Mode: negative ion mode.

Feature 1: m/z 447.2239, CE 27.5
59.0139: 1.00 C2H3O2-, 71.0139: 0.09 C3H3O2-, 89.0245: 0.14 C3H5O3-, 101.0245: 0.04 C4H5O3-, 113.0246: 0.05 C5H5O3-, 119.0352: 0.05 C4H7O4-, 125.0246: 0.09 C6H5O3-, 161.0462: 0.02, 167.0356: 0.02, 169.0143: 0.06 C7H5O5-, 177.0191: 0.02, 179.0563: 0.09 C6H11O6-
Call: Composition C21H35O10-; not identified further. Class: Prenol lipids.

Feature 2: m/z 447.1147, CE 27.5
59.0139: 0.29 C2H3O2-, 71.0139: 0.14 C3H3O2-, 89.0246: 0.23 C3H5O3-, 101.0246: 0.13 C4H5O3-, 113.0248: 0.06 C5H5O3-, 119.0353: 0.10 C4H7O4-, 125.0246: 0.38 C6H5O3-, 140.0116: 0.04, 168.0067: 0.18 C7H4O5-•, 169.0143: 0.42 C7H5O5-, 211.0250: 0.62 C9H7O6-, 271.0461: 0.53 C11H11O8-, 295.1037: 0.71 C11H19O9-, 447.1147: 1.00 precursor
Call: Likely formula C18H24O13 ([M-H]-, ion C18H23O13-).

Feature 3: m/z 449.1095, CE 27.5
59.0139: 0.06 C2H3O2-, 71.0141: 0.04, 93.0347: 0.59 C6H5O-, 94.0381: 0.02, 108.0220: 0.04, 109.0296: 0.08 C6H5O2-, 123.0091: 0.02, 125.0246: 0.04 C6H5O3-, 137.0246: 1.00 C7H5O3-, 138.0276: 0.05, 167.0349: 0.04 C8H7O4-, 169.0142: 0.05 C7H5O5-, 251.1293: 0.03, 311.0758: 0.04
Call: Likely formula C21H22O11 ([M-H]-, ion C21H21O11-). Class: Tannins.

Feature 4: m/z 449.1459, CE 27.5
59.0139: 1.00 C2H3O2-, 71.0139: 0.10 C3H3O2-, 73.0296: 0.04 C3H5O2-, 85.0298: 0.04 C4H5O2-, 89.0245: 0.02, 101.0246: 0.07 C4H5O3-, 113.0249: 0.04, 121.0297: 0.90 C7H5O2-, 122.0330: 0.04, 161.0460: 0.03, 227.0716: 0.63 C14H11O3-, 228.0754: 0.05, 287.2232: 0.20, 431.2630: 0.02
Call: Likely formula C22H26O10 ([M-H]-, ion C22H25O10-).

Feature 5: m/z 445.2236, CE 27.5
68.9730: 0.24, 107.0140: 0.07, 111.0089: 0.28 C5H3O3-, 124.0165: 0.16 C6H4O3-•, 125.0246: 0.35 C6H5O3-, 127.0041: 0.12 C5H3O4-, 136.9880: 0.20, 139.0039: 0.28, 140.0117: 0.41 C6H4O4-•, 151.0039: 0.05, 168.0065: 0.96 C7H4O5-•, 169.0144: 0.65 C7H5O5-, 401.2341: 0.05 C24H33O5-, 445.2234: 1.00 precursor
Call: Likely formula C25H34O7 ([M-H]-, ion C25H33O7-).

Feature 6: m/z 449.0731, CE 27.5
125.0245: 0.04, 151.0041: 0.05, 178.9990: 0.06, 214.0274: 0.06, 242.0222: 0.05, 243.0300: 0.03 C13H7O5-, 259.0252: 0.06 C13H7O6-, 270.0176: 0.06, 271.0251: 0.39, 287.0201: 0.21, 288.0256: 0.03, 316.0226: 1.00 C15H8O8-•, 317.0290: 0.22, 449.0723: 0.52 precursor
Call: C20H18O12, seen as [M-H]-. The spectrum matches Myricetin-3-O-xyloside, O=c1c(OC2OCC(O)C(O)C2O)c(-c2cc(O)c(O)c(O)c2)oc2cc(O)cc(O)c12 (MSI level 2). No standard was run, so an isomer is possible.

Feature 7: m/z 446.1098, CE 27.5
59.0138: 0.27 C2H3O2-, 123.0090: 0.14, 125.0247: 0.27 C6H5O3-, 132.0459: 0.09 C8H6NO-, 151.0040: 0.10, 168.0064: 0.12 C7H4O5-•, 169.0144: 0.36 C7H5O5-, 270.9885: 0.10, 284.0328: 0.56 C15H8O6-•, 285.0406: 0.85 C15H9O6-, 298.9828: 0.13, 299.9915: 0.14, 314.0079: 0.09, 446.1096: 1.00 precursor
Call: Likely formula C21H21NO10 ([M-H]-, ion C21H20NO10-).
Structure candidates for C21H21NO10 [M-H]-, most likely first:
N#CC(OC1OC(COC(=O)c2cc(O)c(O)c(O)c2)C(O)C(O)C1O)c1ccccc1 (0.15)
not listed (0.85)

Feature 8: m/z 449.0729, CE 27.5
124.0167: 0.03, 151.0038: 0.08, 178.9989: 0.09, 214.0272: 0.08, 242.0224: 0.07, 243.0299: 0.05 C13H7O5-, 259.0248: 0.08 C13H7O6-, 270.0171: 0.07, 271.0250: 0.40, 287.0200: 0.25, 288.0246: 0.03, 316.0225: 1.00 C15H8O8-•, 317.0296: 0.29, 449.0729: 0.45 precursor
Call: [M-H]-, C20H18O12, O=c1c(OC2OCC(O)C(O)C2O)c(-c2cc(O)c(O)c(O)c2)oc2cc(O)cc(O)c12, Myricetin-3-O-xyloside [level 2] Stereochemistry is not determined. Compound class: Flavonoids.

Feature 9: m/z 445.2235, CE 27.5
111.0091: 0.23 C5H3O3-, 123.0090: 0.06, 124.0171: 0.07, 125.0246: 0.14 C6H5O3-, 127.0036: 0.10 C5H3O4-, 136.9883: 0.15, 139.0038: 0.23, 140.0118: 0.37 C6H4O4-•, 151.0042: 0.05, 168.0066: 0.74 C7H4O5-•, 169.0148: 0.12 C7H5O5-, 293.2136: 0.06 C18H29O3-, 401.2355: 0.04, 445.2239: 1.00 precursor
Call: Likely formula C25H34O7 ([M-H]-, ion C25H33O7-).

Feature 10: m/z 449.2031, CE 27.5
59.0138: 0.66 C2H3O2-, 71.0139: 0.03, 83.0138: 0.02, 125.0246: 0.06 C6H5O3-, 151.0401: 0.02, 207.1388: 0.04, 209.1188: 0.06 C12H17O3-, 225.1498: 0.07 C13H21O3-, 227.1292: 0.30 C12H19O4-, 269.1394: 0.08 C14H21O5-, 287.1503: 1.00 C14H23O6-, 288.1534: 0.06, 329.1605: 0.03, 449.2033: 0.03 precursor
Call: Composition C20H33O11-; not identified further.

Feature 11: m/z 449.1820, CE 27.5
59.0137: 0.05 C2H3O2-, 69.0647: 0.12, 71.0139: 0.15 C3H3O2-, 85.0296: 0.06 C4H5O2-, 95.0140: 0.08 C5H3O2-, 101.0247: 0.11 C4H5O3-, 113.0247: 0.07 C5H5O3-, 121.1025: 0.27 C9H13-, 123.0090: 0.92, 124.0168: 1.00 C6H4O3-•, 138.0325: 0.17 C7H6O3-•, 139.0403: 0.98 C7H7O3-, 161.0457: 0.12 C6H9O5-, 165.0922: 0.16 C10H13O2-
Call: Tentative composition C23H29O9-.

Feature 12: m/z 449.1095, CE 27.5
59.0139: 0.06 C2H3O2-, 71.0141: 0.04, 93.0347: 0.59 C6H5O-, 94.0381: 0.02, 108.0220: 0.04, 109.0296: 0.08 C6H5O2-, 123.0091: 0.02, 125.0246: 0.04 C6H5O3-, 137.0246: 1.00 C7H5O3-, 138.0276: 0.05, 167.0349: 0.04 C8H7O4-, 169.0142: 0.05 C7H5O5-, 251.1293: 0.03, 311.0758: 0.04
Call: Likely formula C21H22O11 ([M-H]-, ion C21H21O11-). Class: Tannins.

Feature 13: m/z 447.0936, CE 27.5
59.0138: 0.11, 125.0248: 0.03, 151.0038: 0.02, 211.0405: 0.03 C13H7O3-, 227.0352: 0.74 C13H7O4-, 228.0386: 0.07, 229.0502: 0.02 C13H9O4-, 255.0301: 0.94, 256.0360: 0.13, 284.0329: 0.77 C15H8O6-•, 285.0400: 0.25 C15H9O6-, 299.9918: 0.04, 315.0149: 0.03, 447.0941: 1.00 precursor
Call: C21H20O11, seen as [M-H]-. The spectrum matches Kaempferol-3-O-glucoside, c1(-c2ccc(O)cc2)oc2cc(O)cc(O)c2c(=O)c1OC1OC(CO)C(O)C(O)C1O (MSI level 2). Regioisomers cannot be ruled out by MS2. (Phenylpropanoids and polyketides / Flavonoids). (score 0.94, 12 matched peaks).

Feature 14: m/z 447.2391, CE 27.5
133.0297: 0.23 C8H5O2-, 134.0379: 0.06, 135.0454: 0.33 C8H7O2-, 137.0246: 0.03, 152.9958: 0.02, 161.0246: 1.00 C9H5O3-, 162.0279: 0.04, 179.0352: 0.11 C9H7O4-, 271.0250: 0.02, 285.2071: 0.11 C16H29O4-, 300.0279: 0.04, 301.0349: 0.04, 429.2267: 0.02, 447.2390: 0.52 precursor
Call: Likely formula C25H36O7 ([M-H]-, ion C25H35O7-).

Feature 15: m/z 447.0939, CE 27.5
151.0038: 0.02, 227.0351: 0.02, 243.0299: 0.08 C13H7O5-, 255.0300: 0.19, 271.0250: 0.42, 272.0297: 0.04, 299.0199: 0.08, 300.0277: 0.95 C15H8O7-•, 301.0313: 0.07, 315.0513: 1.00 C16H11O7-, 316.0545: 0.08, 447.0936: 0.13 precursor
Call: Likely formula C21H20O11 ([M-H]-, ion C21H19O11-). Class: Flavonoids.

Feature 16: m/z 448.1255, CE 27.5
69.0346: 0.29 C4H5O-, 79.0189: 0.14 C5H3O-, 97.0296: 0.15 C5H5O2-, 107.0140: 0.45, 123.0088: 0.10, 125.0247: 0.39 C6H5O3-, 135.0091: 0.16, 151.0040: 0.54, 153.0194: 0.15 C7H5O4-, 242.0584: 0.65 C14H10O4-•, 243.0659: 0.22 C14H11O4-, 301.0325: 0.09, 405.1191: 1.00 C20H21O9-, 406.1217: 0.12
Call: Best formula C21H23NO10 as [M-H]-; not identified further.

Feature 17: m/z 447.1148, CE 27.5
59.0138: 0.29 C2H3O2-, 71.0139: 0.18 C3H3O2-, 89.0245: 0.20 C3H5O3-, 101.0245: 0.16 C4H5O3-, 115.0403: 0.17 C5H7O3-, 119.0353: 0.10 C4H7O4-, 125.0246: 0.28 C6H5O3-, 169.0145: 0.24 C7H5O5-, 211.0245: 0.10 C9H7O6-, 271.0454: 0.08 C11H11O8-, 284.0326: 0.14 C15H8O6-•, 285.0405: 0.14 C15H9O6-, 295.1035: 0.66 C11H19O9-, 447.1148: 1.00 precursor
Call: Likely formula C18H24O13 ([M-H]-, ion C18H23O13-).

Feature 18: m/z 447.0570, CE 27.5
125.0246: 0.09 C6H5O3-, 169.0147: 0.09 C7H5O5-, 255.0300: 0.10, 270.9889: 0.08, 271.0249: 0.15, 285.0407: 0.41 C15H9O6-, 298.9836: 0.11, 299.9912: 1.00, 300.0274: 0.23 C15H8O7-•, 300.9950: 0.08, 301.0350: 0.17 C15H9O7-, 315.0150: 0.97, 316.0176: 0.09, 447.0546: 0.13 precursor
Call: Likely formula C20H16O12 ([M-H]-, ion C20H15O12-).

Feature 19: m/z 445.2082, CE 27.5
59.0138: 1.00 C2H3O2-, 71.0139: 0.17 C3H3O2-, 85.0298: 0.02, 89.0245: 0.27 C3H5O3-, 101.0245: 0.08 C4H5O3-, 113.0245: 0.06 C5H5O3-, 119.0352: 0.12 C4H7O4-, 125.0247: 0.03, 143.0355: 0.03, 161.0461: 0.03, 179.0562: 0.14 C6H11O6-
Call: Likely formula C21H34O10 ([M-H]-, ion C21H33O10-). Class: Prenol lipids.
Structure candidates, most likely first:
CC(C=CC1(O)C(C)(C)CC(OC2OC(CO)C(O)C(O)C2O)CC1(C)O)=CC(=O)O as [M-H]- (0.05)
CC(=O)C=CC=C1C(C)(C)CC(OC2OC(CO)C(O)C(O)C2O)CC1(C)O as [M+HCOO]- (0.04)
CC(=CCC(COC1OC(CO)C(O)C(O)C1O)C(C)C(=O)O)CC1CC(C)C(=O)O1 as [M-H]- (0.03)
not listed (0.88)

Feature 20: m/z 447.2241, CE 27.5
59.0139: 0.41 C2H3O2-, 71.0139: 0.79 C3H3O2-, 73.0295: 0.34 C3H5O2-, 83.0140: 0.10 C4H3O2-, 85.0296: 0.32 C4H5O2-, 89.0246: 0.31 C3H5O3-, 99.0089: 0.14 C4H3O3-, 101.0246: 0.52 C4H5O3-, 113.0246: 0.32 C5H5O3-, 159.0300: 0.07 C6H7O5-, 161.0457: 0.44 C6H9O5-, 247.1340: 0.11, 315.1815: 0.54 C16H27O6-, 447.2240: 1.00 precursor
Call: Likely formula C21H36O10 ([M-H]-, ion C21H35O10-). Class: Prenol lipids.

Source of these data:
Organism listed for the study: Persicaria chinensis
Instrument: Q Exactive
Project: Reference metabolome of Persicaria chinensis, several tissues, redundant spectra removed
